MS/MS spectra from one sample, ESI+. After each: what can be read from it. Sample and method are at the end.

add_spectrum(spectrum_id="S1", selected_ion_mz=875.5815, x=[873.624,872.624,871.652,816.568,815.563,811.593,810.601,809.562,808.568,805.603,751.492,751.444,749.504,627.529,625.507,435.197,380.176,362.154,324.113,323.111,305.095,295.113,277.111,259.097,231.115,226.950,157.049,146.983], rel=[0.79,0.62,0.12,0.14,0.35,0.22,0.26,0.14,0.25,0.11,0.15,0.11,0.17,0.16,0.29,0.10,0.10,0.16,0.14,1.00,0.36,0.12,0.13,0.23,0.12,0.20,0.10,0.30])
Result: No annotation. RT 9.5 min.

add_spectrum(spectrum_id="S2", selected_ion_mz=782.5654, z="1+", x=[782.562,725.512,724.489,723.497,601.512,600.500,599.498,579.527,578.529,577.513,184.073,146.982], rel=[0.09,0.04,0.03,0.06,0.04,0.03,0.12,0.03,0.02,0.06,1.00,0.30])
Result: Composition C42H82NNaO8P+; not identified further. Likely class: Glycerophospholipids. Confidence 0.97. RT 8.7 min.
Assigned peaks: m/z 782.562 C42H82NNaO8P+ precursor | m/z 725.512 C39H75NaO8P+ loss of C3H7N | m/z 723.497 C39H73NaO8P+ loss of C3H9N | m/z 146.982 C2H5NaO4P+

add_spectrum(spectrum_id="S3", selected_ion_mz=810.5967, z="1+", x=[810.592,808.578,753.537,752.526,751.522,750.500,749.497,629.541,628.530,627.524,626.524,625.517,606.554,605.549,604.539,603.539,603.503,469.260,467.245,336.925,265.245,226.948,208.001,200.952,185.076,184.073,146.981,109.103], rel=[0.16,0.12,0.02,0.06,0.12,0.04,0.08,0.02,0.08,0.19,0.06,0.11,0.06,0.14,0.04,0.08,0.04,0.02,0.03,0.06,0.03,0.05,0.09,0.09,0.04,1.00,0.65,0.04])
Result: Composition C44H86NNaO8P+; not identified further. Likely class: Glycerophospholipids. Confidence 0.95. RT 12.2 min.
Assigned peaks: m/z 810.592 C44H86NNaO8P+ precursor | m/z 751.522 C41H77NaO8P+ loss of C3H9N | m/z 603.539 C39H71O4+ | m/z 146.981 C2H5NaO4P+

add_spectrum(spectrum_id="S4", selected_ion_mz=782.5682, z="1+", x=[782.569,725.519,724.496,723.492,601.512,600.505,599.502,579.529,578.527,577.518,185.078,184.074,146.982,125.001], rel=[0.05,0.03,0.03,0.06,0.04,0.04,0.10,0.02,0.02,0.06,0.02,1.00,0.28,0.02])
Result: Tentative: PC 34:1 (C42H82NO8P, [M+Na]+). Class: phosphatidylcholine. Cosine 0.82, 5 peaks. RT 8.6 min.
Assigned peaks: m/z 782.569 C42H82NNaO8P+ precursor | m/z 723.492 C39H73NaO8P+ loss of C3H9N | m/z 146.982 C2H5NaO4P+

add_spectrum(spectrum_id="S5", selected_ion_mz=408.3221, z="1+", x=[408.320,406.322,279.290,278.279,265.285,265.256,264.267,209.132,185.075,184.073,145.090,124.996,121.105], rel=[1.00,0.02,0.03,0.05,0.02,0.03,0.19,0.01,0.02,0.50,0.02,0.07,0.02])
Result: Composition C21H47NO4P+; not identified further. Confidence 0.94. RT 8.0 min.
Assigned peaks: m/z 408.320 C21H47NO4P+ precursor | m/z 264.267 C18H34N+ | m/z 184.073 C5H15NO4P+

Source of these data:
Source given for the study: animalia
MS platform: maXis
Preparation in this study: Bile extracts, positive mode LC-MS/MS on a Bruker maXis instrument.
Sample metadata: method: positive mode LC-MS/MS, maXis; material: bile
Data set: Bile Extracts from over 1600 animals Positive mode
Keywords: Bile Acids, Animals, Bile Salts
